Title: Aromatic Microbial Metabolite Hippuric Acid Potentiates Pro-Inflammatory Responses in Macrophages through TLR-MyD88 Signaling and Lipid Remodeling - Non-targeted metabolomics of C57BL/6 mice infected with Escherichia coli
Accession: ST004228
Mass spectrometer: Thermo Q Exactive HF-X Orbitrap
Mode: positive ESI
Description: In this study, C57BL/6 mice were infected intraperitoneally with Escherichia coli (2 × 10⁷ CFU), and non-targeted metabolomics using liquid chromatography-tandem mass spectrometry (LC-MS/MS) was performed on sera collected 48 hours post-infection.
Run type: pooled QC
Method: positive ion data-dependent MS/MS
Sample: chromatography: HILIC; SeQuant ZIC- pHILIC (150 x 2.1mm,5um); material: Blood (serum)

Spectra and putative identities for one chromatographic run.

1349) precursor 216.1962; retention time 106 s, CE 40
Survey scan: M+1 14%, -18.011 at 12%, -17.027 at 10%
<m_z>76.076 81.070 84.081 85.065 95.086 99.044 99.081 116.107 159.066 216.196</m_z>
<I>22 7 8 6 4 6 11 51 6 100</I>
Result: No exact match. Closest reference: 4-Hydroxy-1-(2-hydroxyethyl)-2,2,6,6-tetramethylpiperidine, CC1(C)CC(O)CC(C)(C)N1CCO ([M+H]+ 202.1802), shifted by +14.0157 (+CH2). So [M+H]+ of C12H25NO2. Treat the relationship as a lead only.
Annotated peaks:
216.196 precursor
116.107 C6H14NO+
99.081 C6H11O+
95.086 C7H11+
85.065 C5H9O+
84.081 C5H10N+
81.070 C6H9+
76.076 C3H10NO+

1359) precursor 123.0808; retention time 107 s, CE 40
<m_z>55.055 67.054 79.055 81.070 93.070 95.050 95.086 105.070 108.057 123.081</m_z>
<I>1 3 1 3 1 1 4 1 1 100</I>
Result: No confident match or formula.

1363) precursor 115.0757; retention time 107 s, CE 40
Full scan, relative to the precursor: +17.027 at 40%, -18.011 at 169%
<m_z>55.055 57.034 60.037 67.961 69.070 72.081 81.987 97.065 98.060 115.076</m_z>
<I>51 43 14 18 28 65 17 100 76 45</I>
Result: The ion is C6H11O2+. This ion alone may not settle the call. Confidence 0.98.
Annotated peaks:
115.076 precursor
97.065 C6H9O+ (loss of H2O)
69.070 C5H9+ (loss of CH2O2)
57.034 C3H5O+ (loss of C3H6O)
55.055 C4H7+ (loss of C2H4O2)

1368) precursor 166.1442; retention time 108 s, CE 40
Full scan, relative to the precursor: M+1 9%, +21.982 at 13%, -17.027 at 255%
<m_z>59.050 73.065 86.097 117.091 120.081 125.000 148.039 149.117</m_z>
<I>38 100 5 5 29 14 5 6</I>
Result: C7H20NO3+; most likely C7H16O3 as [M+NH4]+. No structure assigned. Confidence 0.96.
Annotated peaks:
149.117 C7H17O3+ (loss of NH3)
117.091 C6H13O2+ (loss of CH7NO)
73.065 C4H9O+ (loss of C3H11NO2)
59.050 C3H7O+

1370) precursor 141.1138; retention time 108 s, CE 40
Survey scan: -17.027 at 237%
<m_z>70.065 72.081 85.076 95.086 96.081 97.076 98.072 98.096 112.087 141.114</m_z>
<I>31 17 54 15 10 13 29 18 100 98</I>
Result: C6H13N4+; most likely C6H12N4 as [M+H]+. No structure assigned. Confidence 0.97.
Ranked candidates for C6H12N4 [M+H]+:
Methenamine, C1N2CN3CN1CN(C2)C3, p=0.30
1,3,5,7-tetrazatricyclo[5.1.1.13,5]decane, C1N2CN1CN1CN(C1)C2, p=0.07
1,2,3,4,5,6,7,8-octahydropyrazino[2,3-b]pyrazine, C1CNC2=C(N1)NCCN2, p=0.06
something else, p=0.57
Annotated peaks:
141.114 precursor
112.087 C5H10N3+ (loss of CH3N)
98.072 C4H8N3+ (loss of C2H5N)
97.076 C5H9N2+ (loss of CH4N2)
85.076 C4H9N2+ (loss of C2H4N2)
72.081 C4H10N+ (loss of C2H3N3)
70.065 C4H8N+ (loss of C2H5N3)

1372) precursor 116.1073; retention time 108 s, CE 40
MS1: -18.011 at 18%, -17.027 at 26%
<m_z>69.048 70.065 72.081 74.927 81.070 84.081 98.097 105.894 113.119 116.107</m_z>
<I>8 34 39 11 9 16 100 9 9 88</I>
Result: The ion is C6H14NO+. May be an in-source fragment. Confidence 1.00.
Annotated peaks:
116.107 precursor
98.097 C6H12N+ (loss of H2O)
84.081 C5H10N+ (loss of CH4O)
81.070 C6H9+ (loss of H2O + NH3)
72.081 C4H10N+ (loss of C2H4O)
70.065 C4H8N+ (loss of C2H6O)

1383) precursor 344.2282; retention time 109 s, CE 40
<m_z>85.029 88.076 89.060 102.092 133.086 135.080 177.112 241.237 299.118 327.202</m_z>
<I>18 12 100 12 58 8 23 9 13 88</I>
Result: heptaethylene glycol, OCCOCCOCCOCCOCCOCCOCCO or a close isomer (C14H30O8, [M+NH4]+). Confidence 0.93.
Ranked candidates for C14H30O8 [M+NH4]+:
heptaethylene glycol, OCCOCCOCCOCCOCCOCCOCCO, p=0.46
something else, p=0.54
Annotated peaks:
327.202 C14H31O8+ (loss of NH3)
177.112 C8H17O4+
135.080 C9H11O+
133.086 C6H13O3+
89.060 C4H9O2+
85.029 C4H5O2+

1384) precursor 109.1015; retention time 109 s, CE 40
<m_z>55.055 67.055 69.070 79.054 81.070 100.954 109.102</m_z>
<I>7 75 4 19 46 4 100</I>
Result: The ion is C8H13+. May be an in-source fragment. Confidence 1.00.
Annotated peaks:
109.102 precursor
81.070 C6H9+ (loss of C2H4)
79.054 C6H7+ (loss of C2H6)
69.070 C5H9+ (loss of C3H4)
67.055 C5H7+ (loss of C3H6)
55.055 C4H7+ (loss of C4H6)

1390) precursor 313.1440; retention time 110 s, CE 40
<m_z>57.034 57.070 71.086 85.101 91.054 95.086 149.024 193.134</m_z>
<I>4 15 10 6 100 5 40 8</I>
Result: Benzyl butyl phthalate, CCCCOC(=O)c1ccccc1C(=O)OCc1ccccc1 or a close isomer (C19H20O4, [M+H]+). Confidence 0.90.
Ranked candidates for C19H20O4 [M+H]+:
Benzyl butyl phthalate, CCCCOC(=O)c1ccccc1C(=O)OCc1ccccc1, p=0.90
something else, p=0.10
Annotated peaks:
149.024 C8H5O3+
95.086 C7H11+
91.054 C7H7+
85.101 C6H13+
71.086 C5H11+
57.070 C4H9+
57.034 C3H5O+

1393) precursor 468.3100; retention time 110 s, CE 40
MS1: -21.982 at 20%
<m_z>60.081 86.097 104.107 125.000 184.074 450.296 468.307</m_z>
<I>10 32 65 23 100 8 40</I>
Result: Fragments are those of a lysophosphatidylcholine. Mass fits LPC 14:0, C22H46NO7P, as [M+H]+. Branching and the place of the chain on the backbone are not determined.
Annotated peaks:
468.307 precursor
184.074 C5H15NO4P+
125.000 C2H6O4P+
104.107 C5H14NO+
86.097 C5H12N+
60.081 C3H10N+

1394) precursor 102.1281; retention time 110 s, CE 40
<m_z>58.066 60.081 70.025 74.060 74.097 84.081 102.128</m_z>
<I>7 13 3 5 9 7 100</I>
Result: The ion is C6H16N+. Confidence 0.99.
Annotated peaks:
102.128 precursor
74.097 C4H12N+ (loss of C2H4)
60.081 C3H10N+ (loss of C3H6)
58.066 C3H8N+ (loss of C3H8)

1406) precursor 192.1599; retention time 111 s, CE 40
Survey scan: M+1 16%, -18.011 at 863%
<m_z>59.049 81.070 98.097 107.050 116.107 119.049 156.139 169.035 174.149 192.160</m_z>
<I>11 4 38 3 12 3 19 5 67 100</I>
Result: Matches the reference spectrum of Triisopropanolamine. Formula C9H21NO3, ion [M+H]+, structure CC(O)CN(CC(C)O)CC(C)O.
Annotated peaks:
192.160 precursor
174.149 C9H20NO2+ (loss of H2O)
156.139 C9H18NO+ (loss of 2 H2O)
116.107 C6H14NO+ (loss of C3H8O2)
98.097 C6H12N+ (loss of C3H10O3)
81.070 C6H9+
59.049 C3H7O+

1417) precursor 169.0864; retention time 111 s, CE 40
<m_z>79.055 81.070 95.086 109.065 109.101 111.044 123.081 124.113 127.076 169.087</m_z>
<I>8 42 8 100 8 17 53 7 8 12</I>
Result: C9H13O3+; most likely C9H12O3 as [M+H]+. No structure assigned. Confidence 0.81.
Ranked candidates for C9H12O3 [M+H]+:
3-methyl-2-(3-oxobutyl)-2H-furan-5-one, CC(=O)CCC1OC(=O)C=C1C, p=0.27
3,5-dimethyl-5-(2-oxopropyl)furan-2-one, CC(=O)CC1(C)C=C(C)C(=O)O1, p=0.14
CC(=O)CCC1=C(C)COC1=O (in silico), p=0.05
something else, p=0.54
Annotated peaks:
169.087 precursor
127.076 C7H11O2+ (loss of C2H2O)
123.081 C8H11O+ (loss of CH2O2)
111.044 C6H7O2+ (loss of C3H6O)
109.065 C7H9O+ (loss of C2H4O2)
95.086 C7H11+ (loss of C2H2O3)
81.070 C6H9+ (loss of C3H4O3)
79.055 C6H7+ (loss of C3H6O3)

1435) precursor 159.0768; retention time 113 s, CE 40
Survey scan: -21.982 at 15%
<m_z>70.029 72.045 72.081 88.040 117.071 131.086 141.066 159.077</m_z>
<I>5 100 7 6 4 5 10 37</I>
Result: The ion is C6H11N2O3+. Confidence 0.99.
Annotated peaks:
159.077 precursor
141.066 C6H9N2O2+ (loss of H2O)
88.040 C3H6NO2+ (loss of C3H5NO)
72.081 C4H10N+ (loss of C2HNO3)
72.045 C3H6NO+ (loss of C3H5NO2)
70.029 C3H4NO+ (loss of C3H7NO2)

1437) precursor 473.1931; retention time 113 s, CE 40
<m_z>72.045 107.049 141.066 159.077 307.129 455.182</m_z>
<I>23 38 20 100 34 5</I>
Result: Tentative composition C24H29N2O8+. Confidence 0.82.
Annotated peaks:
455.182 C24H27N2O7+ (loss of H2O)
307.129 C15H19N2O5+
159.077 C6H11N2O3+
141.066 C6H9N2O2+
107.049 C7H7O+
72.045 C3H6NO+

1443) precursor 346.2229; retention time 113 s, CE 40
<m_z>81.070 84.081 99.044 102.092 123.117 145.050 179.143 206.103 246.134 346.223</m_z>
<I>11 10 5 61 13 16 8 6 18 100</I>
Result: C17H32NO6+; most likely C17H31NO6 as [M+H]+. No structure assigned. Confidence 0.91.
Ranked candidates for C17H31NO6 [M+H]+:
CC1(C)CC(O)CC(C)(C)N1CCOC(=O)CCC(=O)OCCO (in silico), p=0.13
something else, p=0.87
Annotated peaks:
346.223 precursor
246.134 C11H20NO5+
206.103 C8H16NO5+
179.143 C12H19O+
145.050 C6H9O4+
123.117 C9H15+
102.092 C5H12NO+
99.044 C5H7O2+
84.081 C5H10N+
81.070 C6H9+

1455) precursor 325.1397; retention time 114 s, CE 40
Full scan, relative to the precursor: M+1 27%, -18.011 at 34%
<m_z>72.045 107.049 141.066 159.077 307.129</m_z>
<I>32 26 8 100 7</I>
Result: Tentative composition C15H21N2O6+. Confidence 0.85.
Annotated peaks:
307.129 C15H19N2O5+ (loss of H2O)
159.077 C6H11N2O3+
141.066 C6H9N2O2+
107.049 C7H7O+
72.045 C3H6NO+

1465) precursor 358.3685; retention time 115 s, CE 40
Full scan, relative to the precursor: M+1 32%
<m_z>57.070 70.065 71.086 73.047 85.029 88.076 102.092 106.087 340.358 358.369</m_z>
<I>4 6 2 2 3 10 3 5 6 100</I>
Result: The ion is C22H48NO2+. Confidence 1.00.
Annotated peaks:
358.369 precursor
340.358 C22H46NO+ (loss of H2O)
71.086 C5H11+
57.070 C4H9+

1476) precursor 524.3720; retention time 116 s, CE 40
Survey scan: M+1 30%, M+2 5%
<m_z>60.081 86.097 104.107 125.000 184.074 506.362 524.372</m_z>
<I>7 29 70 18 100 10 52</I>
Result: Fragments are those of a lysophosphatidylcholine. Mass fits LPC 18:0, C26H54NO7P, as [M+H]+.
Annotated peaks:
524.372 precursor
506.362 C26H53NO6P+ (loss of H2O)
184.074 C5H15NO4P+
125.000 C2H6O4P+
104.107 C5H14NO+
86.097 C5H12N+
60.081 C3H10N+

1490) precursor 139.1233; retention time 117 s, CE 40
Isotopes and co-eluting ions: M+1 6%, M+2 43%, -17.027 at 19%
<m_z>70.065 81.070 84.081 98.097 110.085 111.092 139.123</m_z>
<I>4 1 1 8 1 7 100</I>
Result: The ion is C8H15N2+. Confidence 1.00.
Annotated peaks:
139.123 precursor
111.092 C6H11N2+ (loss of C2H4)
98.097 C6H12N+ (loss of C2H3N)
84.081 C5H10N+ (loss of C3H5N)
81.070 C6H9+ (loss of C2H6N2)
70.065 C4H8N+ (loss of C4H7N)

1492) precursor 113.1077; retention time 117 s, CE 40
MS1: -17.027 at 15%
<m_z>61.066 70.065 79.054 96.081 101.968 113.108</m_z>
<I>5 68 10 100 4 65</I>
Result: C6H13N2+; most likely C6H12N2 as [M+H]+. No structure assigned. Confidence 0.88.
Annotated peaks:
113.108 precursor
96.081 C6H10N+ (loss of NH3)
70.065 C4H8N+ (loss of C2H5N)

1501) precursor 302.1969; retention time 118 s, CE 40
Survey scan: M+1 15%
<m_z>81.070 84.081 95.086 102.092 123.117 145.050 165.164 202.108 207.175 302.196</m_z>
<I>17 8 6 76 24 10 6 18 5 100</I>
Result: C15H28NO5+; most likely C15H27NO5 as [M+H]+. No structure assigned. Confidence 0.96.
Ranked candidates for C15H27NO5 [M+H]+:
CC1(C)CC(O)CC(C)(C)N1CCOC(=O)CCC(=O)O, p=0.30
CC1(C)CC(OC(=O)CCC(=O)O)CC(C)(C)N1CCO, p=0.30
something else, p=0.40
Annotated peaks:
302.196 precursor
207.175 C14H23O+ (loss of CH5NO4)
202.108 C9H16NO4+
165.164 C12H21+
145.050 C6H9O4+
123.117 C9H15+
102.092 C5H12NO+
95.086 C7H11+
84.081 C5H10N+
81.070 C6H9+

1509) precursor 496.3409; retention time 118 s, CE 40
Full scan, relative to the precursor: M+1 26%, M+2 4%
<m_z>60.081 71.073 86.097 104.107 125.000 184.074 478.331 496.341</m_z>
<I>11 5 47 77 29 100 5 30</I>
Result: Lipid: LPC 16:0 (C24H50NO7P, [M+H]+).
Annotated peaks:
496.341 precursor
478.331 C24H49NO6P+ (loss of H2O)
184.074 C5H15NO4P+
125.000 C2H6O4P+
104.107 C5H14NO+
86.097 C5H12N+
60.081 C3H10N+

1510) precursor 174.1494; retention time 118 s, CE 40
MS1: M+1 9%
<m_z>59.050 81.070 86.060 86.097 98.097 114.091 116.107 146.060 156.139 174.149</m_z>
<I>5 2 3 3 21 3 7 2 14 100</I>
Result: The ion is C9H20NO2+. Confidence 1.00.
Annotated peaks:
174.149 precursor
156.139 C9H18NO+ (loss of H2O)
116.107 C6H14NO+ (loss of C3H6O)
114.091 C6H12NO+ (loss of C3H8O)
98.097 C6H12N+ (loss of C3H8O2)
86.097 C5H12N+ (loss of C4H8O2)
86.060 C4H8NO+ (loss of C5H12O)
81.070 C6H9+ (loss of C3H11NO2)
59.050 C3H7O+

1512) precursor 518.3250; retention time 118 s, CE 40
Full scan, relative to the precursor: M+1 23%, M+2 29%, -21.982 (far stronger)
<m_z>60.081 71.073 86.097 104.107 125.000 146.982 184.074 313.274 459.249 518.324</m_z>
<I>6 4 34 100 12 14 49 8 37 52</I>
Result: Level 3: C24H50NO7P | [M+Na]+ | LPC 16:0 or isomer. The spectrum gives chain length, not branching or attachment site.
Annotated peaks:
518.324 precursor
459.249 C21H41NaO7P+ (loss of C3H9N)
313.274 C19H37O3+
146.982 C2H5NaO4P+
104.107 C5H14NO+
86.097 C5H12N+
60.081 C3H10N+

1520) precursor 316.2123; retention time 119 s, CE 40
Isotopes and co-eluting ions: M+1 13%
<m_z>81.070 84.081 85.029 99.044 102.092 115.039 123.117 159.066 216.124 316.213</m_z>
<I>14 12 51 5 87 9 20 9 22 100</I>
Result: [M+H]+ of CAR 9:1;O, C16H29NO5 (rule-based lipid annotation). The places of the oxygens and of any double bond are not determined.
Annotated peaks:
316.213 precursor
216.124 C10H18NO4+
159.066 C7H11O4+
123.117 C9H15+
115.039 C5H7O3+
102.092 C5H12NO+
99.044 C5H7O2+
85.029 C4H5O2+
84.081 C5H10N+
81.070 C6H9+

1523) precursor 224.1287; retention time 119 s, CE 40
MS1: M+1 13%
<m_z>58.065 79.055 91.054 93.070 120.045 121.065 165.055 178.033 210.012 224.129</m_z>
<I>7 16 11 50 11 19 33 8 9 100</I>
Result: The ion is C12H18NO3+. Confidence 1.00.
Ranked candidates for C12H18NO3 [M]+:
tyrosine betaine, C[N+](C)(C)C(Cc1ccc(O)cc1)C(=O)O, p=0.10
C[N+](C)(C)CC(OC(=O)O)c1ccccc1 (in silico), p=0.05
something else, p=0.85
Annotated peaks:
224.129 precursor
165.055 C9H9O3+ (loss of C3H9N)
121.065 C8H9O+
120.045 C7H6NO+
93.070 C7H9+
91.054 C7H7+
79.055 C6H7+
58.065 C3H8N+

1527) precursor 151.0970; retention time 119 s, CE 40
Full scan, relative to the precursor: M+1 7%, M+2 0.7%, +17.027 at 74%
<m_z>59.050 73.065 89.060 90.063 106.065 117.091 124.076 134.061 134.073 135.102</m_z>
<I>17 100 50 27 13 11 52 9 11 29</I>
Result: C6H15O4+; most likely C6H14O4 as [M+H]+. No structure assigned. Confidence 0.97.
Annotated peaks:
89.060 C4H9O2+ (loss of C2H6O2)
73.065 C4H9O+ (loss of C2H6O3)
59.050 C3H7O+ (loss of C3H8O3)

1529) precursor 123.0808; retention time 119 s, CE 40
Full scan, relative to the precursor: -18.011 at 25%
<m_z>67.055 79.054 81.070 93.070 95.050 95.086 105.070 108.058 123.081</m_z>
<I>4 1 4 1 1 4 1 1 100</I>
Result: Unassigned.

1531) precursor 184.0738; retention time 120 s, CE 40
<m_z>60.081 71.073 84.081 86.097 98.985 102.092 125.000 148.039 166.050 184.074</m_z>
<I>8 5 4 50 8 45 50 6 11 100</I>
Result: The ion is C5H15NO4P+. May be an in-source fragment. Confidence 1.00.
Annotated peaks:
184.074 precursor
125.000 C2H6O4P+ (loss of C3H9N)
102.092 C5H12NO+ (loss of H3O3P)
98.985 H4O4P+ (loss of C5H11N)
86.097 C5H12N+ (loss of H3PO4)
84.081 C5H10N+ (loss of H5O4P)
60.081 C3H10N+
